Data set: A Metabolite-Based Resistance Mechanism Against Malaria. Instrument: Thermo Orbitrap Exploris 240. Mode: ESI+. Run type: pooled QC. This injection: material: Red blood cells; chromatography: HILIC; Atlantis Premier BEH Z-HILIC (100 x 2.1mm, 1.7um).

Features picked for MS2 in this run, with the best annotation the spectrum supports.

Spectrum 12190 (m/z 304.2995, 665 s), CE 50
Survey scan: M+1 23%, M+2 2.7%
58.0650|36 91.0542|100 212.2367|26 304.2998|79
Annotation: Composition C21H38N+; not identified further.
Peak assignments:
m/z 58.0650 C3H8N+
m/z 91.0542 C7H7+
m/z 212.2367 C14H30N+ loss of C7H8
m/z 304.2998 C21H38N+ (precursor)

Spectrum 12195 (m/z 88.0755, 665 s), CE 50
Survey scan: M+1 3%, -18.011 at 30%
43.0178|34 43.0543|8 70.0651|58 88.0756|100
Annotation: Likely formula C4H9NO ([M+H]+, ion C4H10NO+).
Peak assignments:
m/z 43.0178 C2H3O+ loss of C2H7N
m/z 43.0543 C3H7+ loss of CH3NO
m/z 70.0651 C4H8N+ loss of H2O
m/z 88.0756 C4H10NO+ (precursor)

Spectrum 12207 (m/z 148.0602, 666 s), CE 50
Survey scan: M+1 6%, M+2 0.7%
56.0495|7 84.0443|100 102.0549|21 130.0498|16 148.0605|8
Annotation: glutamic acid, C5H9NO4, [M+H]+, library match (level 2). SMILES OC(=O)CCC(N)C(=O)O.
Peak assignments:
m/z 56.0495 C3H6N+ loss of C2H4O4
m/z 84.0443 C4H6NO+ loss of CH2O2 + H2O
m/z 102.0549 C4H8NO2+ loss of CH2O2
m/z 130.0498 C5H8NO3+ loss of H2O
m/z 148.0605 C5H10NO4+ (precursor)

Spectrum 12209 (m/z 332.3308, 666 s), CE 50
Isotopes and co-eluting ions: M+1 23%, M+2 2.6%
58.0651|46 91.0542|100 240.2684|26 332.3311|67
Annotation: [M]+ of C23H42N: Benzyl-dimethyl-tetradecylammonium, CCCCCCCCCCCCCC[N+](C)(C)Cc1ccccc1, or an isomer much like it. Likely class: Benzene and substituted derivatives.
Ranked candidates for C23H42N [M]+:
97% Benzyl-dimethyl-tetradecylammonium, CCCCCCCCCCCCCC[N+](C)(C)Cc1ccccc1
3% not listed
Peak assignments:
m/z 58.0651 C3H8N+
m/z 91.0542 C7H7+
m/z 240.2684 C16H34N+ loss of C7H8
m/z 332.3311 C23H42N+ (precursor)

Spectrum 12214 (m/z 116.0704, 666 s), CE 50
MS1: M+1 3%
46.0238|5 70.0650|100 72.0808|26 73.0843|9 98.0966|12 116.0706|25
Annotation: Proline, O=C(O)C1CCCN1; C5H9NO2, [M+H]+. No standard was run.
Ranked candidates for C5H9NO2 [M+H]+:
95% Proline, O=C(O)C1CCCN1
5% not listed
Peak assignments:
m/z 70.0650 C4H8N+ pyrrolinium (proline/pyrrolidine immonium)
m/z 72.0808 C4H10N+ loss of CO2
m/z 116.0706 C5H10NO2+ (precursor)

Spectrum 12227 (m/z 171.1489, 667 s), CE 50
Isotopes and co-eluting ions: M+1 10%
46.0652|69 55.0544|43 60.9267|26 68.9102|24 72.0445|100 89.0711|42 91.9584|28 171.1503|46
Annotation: Likely formula C9H18N2O ([M+H]+, ion C9H19N2O+).
Ranked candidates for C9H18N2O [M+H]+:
30% 3-Cyclohexyl-1,1-dimethylurea, CN(C)C(=O)NC1CCCCC1
70% not listed
Peak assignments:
m/z 46.0652 C2H8N+
m/z 55.0544 C4H7+
m/z 72.0445 C3H6NO+ loss of C6H13N
m/z 89.0711 C3H9N2O+ loss of C6H10
m/z 171.1503 C9H19N2O+ (precursor)

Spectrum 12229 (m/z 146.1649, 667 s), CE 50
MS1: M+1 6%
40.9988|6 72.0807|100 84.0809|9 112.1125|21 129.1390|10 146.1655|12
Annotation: spermidine, NCCCCNCCCN; C7H19N3, [M+H]+. No standard was run.
Ranked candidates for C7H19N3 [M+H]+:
95% spermidine, NCCCCNCCCN
5% not listed
Peak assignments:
m/z 72.0807 C4H10N+ loss of C3H10N2
m/z 129.1390 C7H17N2+ loss of NH3
m/z 146.1655 C7H20N3+ (precursor)

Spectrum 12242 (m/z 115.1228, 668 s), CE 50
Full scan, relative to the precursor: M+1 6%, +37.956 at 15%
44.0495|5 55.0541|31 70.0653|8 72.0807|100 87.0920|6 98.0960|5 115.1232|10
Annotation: Likely formula C6H14N2 ([M+H]+, ion C6H15N2+).
Ranked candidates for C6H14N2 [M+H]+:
5% 2,4,5-trimethylimidazolidine, CC1NC(C)C(C)N1
4% 2-methyl-1,3-diazepane, CC1NCCCCN1
4% N'-ethenylbutane-1,4-diamine, C=CNCCCCN
3% 2-(aziridin-1-yl)-2-methylpropan-1-amine, CC(C)(CN)N1CC1
84% not listed
Peak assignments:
m/z 44.0495 C2H6N+ loss of C4H9N
m/z 55.0541 C4H7+ loss of C2H8N2
m/z 70.0653 C4H8N+ loss of C2H7N
m/z 72.0807 C4H10N+ loss of C2H5N
m/z 87.0920 C4H11N2+ loss of C2H4
m/z 98.0960 C6H12N+ loss of NH3
m/z 115.1232 C6H15N2+ (precursor)

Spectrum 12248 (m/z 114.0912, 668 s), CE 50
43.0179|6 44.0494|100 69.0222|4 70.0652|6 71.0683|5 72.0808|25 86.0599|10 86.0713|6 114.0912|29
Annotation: Composition C6H12NO+; not identified further.
Peak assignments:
m/z 43.0179 C2H3O+ loss of C4H9N
m/z 44.0494 C2H6N+ loss of C4H6O
m/z 70.0652 C4H8N+ loss of C2H4O
m/z 72.0808 C4H10N+ loss of C2H2O
m/z 86.0599 C4H8NO+ loss of C2H4
m/z 114.0912 C6H12NO+ (precursor)

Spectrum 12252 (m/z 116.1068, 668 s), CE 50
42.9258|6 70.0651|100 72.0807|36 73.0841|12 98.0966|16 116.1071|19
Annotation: Composition C6H14NO+; not identified further.
Peak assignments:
m/z 70.0651 C4H8N+ loss of C2H6O
m/z 72.0807 C4H10N+ loss of C2H4O
m/z 98.0966 C6H12N+ loss of H2O
m/z 116.1071 C6H14NO+ (precursor)

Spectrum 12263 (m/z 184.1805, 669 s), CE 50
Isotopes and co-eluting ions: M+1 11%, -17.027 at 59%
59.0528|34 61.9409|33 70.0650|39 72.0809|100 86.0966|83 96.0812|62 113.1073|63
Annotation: Composition C10H22N3+; not identified further.
Peak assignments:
m/z 70.0650 C4H8N+
m/z 72.0809 C4H10N+
m/z 86.0966 C5H12N+ loss of C5H10N2
m/z 96.0812 C6H10N+ loss of C4H12N2
m/z 113.1073 C6H13N2+ loss of C4H9N

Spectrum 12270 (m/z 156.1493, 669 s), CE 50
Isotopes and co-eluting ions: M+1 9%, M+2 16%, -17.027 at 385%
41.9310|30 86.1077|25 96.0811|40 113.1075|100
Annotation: Composition C8H18N3+; not identified further.
Ranked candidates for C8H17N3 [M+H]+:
10% N'-(1-aminoethyl)-3-methylpent-3-enimidamide, CC=C(C)CC(N)=NC(C)N
5% 2-(2-propyl-4,5-dihydroimidazol-1-yl)ethanamine, CCCC1=NCCN1CCN
3% 1,4,8-triazaspiro[5.5]undecane, C1CNCC2(C1)CNCCN2
82% not listed
Peak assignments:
m/z 96.0811 C6H10N+ loss of C2H8N2
m/z 113.1075 C6H13N2+ loss of C2H5N

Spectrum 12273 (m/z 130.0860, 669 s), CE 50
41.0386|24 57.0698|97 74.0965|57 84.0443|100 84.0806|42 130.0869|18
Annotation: Likely formula C6H11NO2 ([M+H]+, ion C6H12NO2+).
Ranked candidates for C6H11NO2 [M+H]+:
20% Pipecolic acid, O=C(O)C1CCCCN1
4% cycloleucine, NC1(C(=O)O)CCCC1
4% 2-imino-3-methylpentanoic acid, CCC(C)C(=N)C(=O)O
3% N-(2-methylpropyl)-2-oxoacetamide, CC(C)CNC(=O)C=O
69% not listed
Peak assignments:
m/z 41.0386 C3H5+ loss of C3H7NO2
m/z 57.0698 C4H9+ loss of C2H3NO2
m/z 74.0965 C4H12N+ loss of C2O2
m/z 84.0443 C4H6NO+ loss of C2H6O
m/z 84.0806 C5H10N+ loss of CH2O2
m/z 130.0869 C6H12NO2+ (precursor)

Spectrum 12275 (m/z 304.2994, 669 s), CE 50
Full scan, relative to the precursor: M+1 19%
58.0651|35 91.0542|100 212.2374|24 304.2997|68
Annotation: [M]+ of C21H38N: Benzododecinium, CCCCCCCCCCCC[N+](C)(C)Cc1ccccc1, or an isomer much like it.
Ranked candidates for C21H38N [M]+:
97% Benzododecinium, CCCCCCCCCCCC[N+](C)(C)Cc1ccccc1
3% not listed
Peak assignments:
m/z 58.0651 C3H8N+
m/z 91.0542 C7H7+
m/z 212.2374 C14H30N+ loss of C7H8
m/z 304.2997 C21H38N+ (precursor)

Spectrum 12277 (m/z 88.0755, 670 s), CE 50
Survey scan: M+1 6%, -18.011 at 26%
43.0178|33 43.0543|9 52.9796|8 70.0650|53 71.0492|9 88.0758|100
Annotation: Composition C4H10NO+; not identified further.
Peak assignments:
m/z 43.0178 C2H3O+ loss of C2H7N
m/z 43.0543 C3H7+ loss of CH3NO
m/z 70.0650 C4H8N+ loss of H2O
m/z 71.0492 C4H7O+ loss of NH3
m/z 88.0758 C4H10NO+ (precursor)

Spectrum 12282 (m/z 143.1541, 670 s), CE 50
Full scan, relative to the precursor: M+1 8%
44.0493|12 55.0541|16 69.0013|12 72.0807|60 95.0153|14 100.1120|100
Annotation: Composition C8H19N2+; not identified further.
Peak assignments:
m/z 44.0493 C2H6N+ loss of C6H13N
m/z 55.0541 C4H7+ loss of C4H12N2
m/z 72.0807 C4H10N+ loss of C4H9N
m/z 100.1120 C6H14N+ loss of C2H5N

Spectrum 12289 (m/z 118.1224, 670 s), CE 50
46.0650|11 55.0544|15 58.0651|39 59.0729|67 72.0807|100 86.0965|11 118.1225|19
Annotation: Composition C6H16NO+; not identified further.
Ranked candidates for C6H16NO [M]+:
10% 2-methylcholine, CC(O)C[N+](C)(C)C
90% not listed
Peak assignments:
m/z 46.0650 C2H8N+ loss of C4H8O
m/z 55.0544 C4H7+ loss of C2H9NO
m/z 58.0651 C3H8N+ loss of C3H8O
m/z 72.0807 C4H10N+ loss of C2H6O
m/z 86.0965 C5H12N+ loss of CH4O
m/z 118.1225 C6H16NO+ (precursor)

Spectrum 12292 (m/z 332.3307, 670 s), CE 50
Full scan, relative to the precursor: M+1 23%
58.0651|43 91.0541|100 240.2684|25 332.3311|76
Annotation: [M]+ of C23H42N: Benzyl-dimethyl-tetradecylammonium, CCCCCCCCCCCCCC[N+](C)(C)Cc1ccccc1, or an isomer much like it.
Ranked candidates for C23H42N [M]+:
97% Benzyl-dimethyl-tetradecylammonium, CCCCCCCCCCCCCC[N+](C)(C)Cc1ccccc1
3% not listed
Peak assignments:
m/z 58.0651 C3H8N+
m/z 91.0541 C7H7+
m/z 240.2684 C16H34N+ loss of C7H8
m/z 332.3311 C23H42N+ (precursor)

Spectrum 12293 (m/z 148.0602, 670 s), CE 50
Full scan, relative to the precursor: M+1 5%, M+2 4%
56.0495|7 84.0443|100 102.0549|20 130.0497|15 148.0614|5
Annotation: Neutral formula C5H9NO4 ([M+H]+); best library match glutamic acid, SMILES NC(CCC(=O)O)C(=O)O. Isomers are not excluded.
Peak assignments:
m/z 56.0495 C3H6N+ loss of C2H4O4
m/z 84.0443 C4H6NO+ loss of CH2O2 + H2O
m/z 102.0549 C4H8NO2+ loss of CH2O2
m/z 130.0497 C5H8NO3+ loss of H2O
m/z 148.0614 C5H10NO4+ (precursor)

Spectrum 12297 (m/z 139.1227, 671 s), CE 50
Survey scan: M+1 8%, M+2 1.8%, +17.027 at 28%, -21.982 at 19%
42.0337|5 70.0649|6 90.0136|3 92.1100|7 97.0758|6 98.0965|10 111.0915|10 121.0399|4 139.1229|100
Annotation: Composition C8H15N2+; not identified further.
Peak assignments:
m/z 42.0337 C2H4N+ loss of C6H11N
m/z 70.0649 C4H8N+ loss of C4H7N
m/z 97.0758 C5H9N2+ loss of C3H6
m/z 98.0965 C6H12N+ loss of C2H3N
m/z 111.0915 C6H11N2+ loss of C2H4
m/z 139.1229 C8H15N2+ (precursor)
